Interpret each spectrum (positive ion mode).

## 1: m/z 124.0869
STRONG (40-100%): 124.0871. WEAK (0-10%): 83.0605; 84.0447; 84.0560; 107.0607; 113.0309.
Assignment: Ion formula C6H10N3+; adduct and structure open. Estimated probability 1.00. It comes off at 792 s.
Assigned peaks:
124.0871: C6H10N3+ precursor
107.0607: C6H7N2+ (loss of NH3)
84.0560: C3H6N3+ (loss of C3H4)
83.0605: C4H7N2+ (loss of C2H3N)

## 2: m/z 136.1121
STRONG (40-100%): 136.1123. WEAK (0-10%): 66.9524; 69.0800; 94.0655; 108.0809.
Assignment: Ion formula C9H14N+; adduct and structure open. Estimated probability 1.00. It comes off at 806 s.
Assigned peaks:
136.1123: C9H14N+ precursor
108.0809: C7H10N+ (loss of C2H4)
94.0655: C6H8N+ (loss of C3H6)

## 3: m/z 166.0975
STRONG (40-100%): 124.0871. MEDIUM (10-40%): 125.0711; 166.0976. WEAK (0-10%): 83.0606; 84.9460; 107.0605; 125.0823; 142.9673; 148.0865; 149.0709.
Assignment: Ion C8H12N3O+, likely [M+H]+ of C8H11N3O; structure open. Estimated probability 0.87. It comes off at 824 s.
Ranked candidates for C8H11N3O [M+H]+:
N-(2,5-dimethylpyrimidin-4-yl)acetamide, CC(=O)Nc1nc(C)ncc1C (in silico), p=9%
CC(=O)Nc1cnc(C)nc1C (in silico), p=4%
CC(=O)Nc1nc(C)cnc1C (in silico), p=4%
none of these, p=83%
Assigned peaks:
166.0976: C8H12N3O+ precursor
149.0709: C8H9N2O+ (loss of NH3)
148.0865: C8H10N3+ (loss of H2O)
125.0711: C6H9N2O+ (loss of C2H3N)
124.0871: C6H10N3+ (loss of C2H2O)
83.0606: C4H7N2+ (loss of C4H5NO)

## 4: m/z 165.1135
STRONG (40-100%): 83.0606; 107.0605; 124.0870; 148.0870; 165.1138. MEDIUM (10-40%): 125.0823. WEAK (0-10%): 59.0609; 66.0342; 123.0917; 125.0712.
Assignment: Ion formula C8H13N4+; adduct and structure open. Estimated probability 1.00. It comes off at 829 s.
Assigned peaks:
165.1138: C8H13N4+ precursor
148.0870: C8H10N3+ (loss of NH3)
125.0823: C5H9N4+ (loss of C3H4)
124.0870: C6H10N3+ (loss of C2H3N)
107.0605: C6H7N2+ (loss of C2H6N2)
83.0606: C4H7N2+ (loss of C4H6N2)
66.0342: C4H4N+ (loss of C4H9N3)
59.0609: C2H7N2+

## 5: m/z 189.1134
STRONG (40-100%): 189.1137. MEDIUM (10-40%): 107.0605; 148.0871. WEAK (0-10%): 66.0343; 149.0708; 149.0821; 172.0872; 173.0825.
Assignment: Ion formula C10H13N4+; adduct and structure open. Possibly formed in the source. Estimated probability 0.99. It comes off at 829 s.
Assigned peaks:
189.1137: C10H13N4+ precursor
173.0825: C9H9N4+ (loss of CH4)
172.0872: C10H10N3+ (loss of NH3)
149.0821: C7H9N4+ (loss of C3H4)
148.0871: C8H10N3+ (loss of C2H3N)
107.0605: C6H7N2+ (loss of C4H6N2)
66.0343: C4H4N+

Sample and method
Acquired on: Q Exactive
Run type: blank
Study: ONR Primary - Rat - fecal
Keywords: ONR, Stool, metabolomics, sleep, GNPS
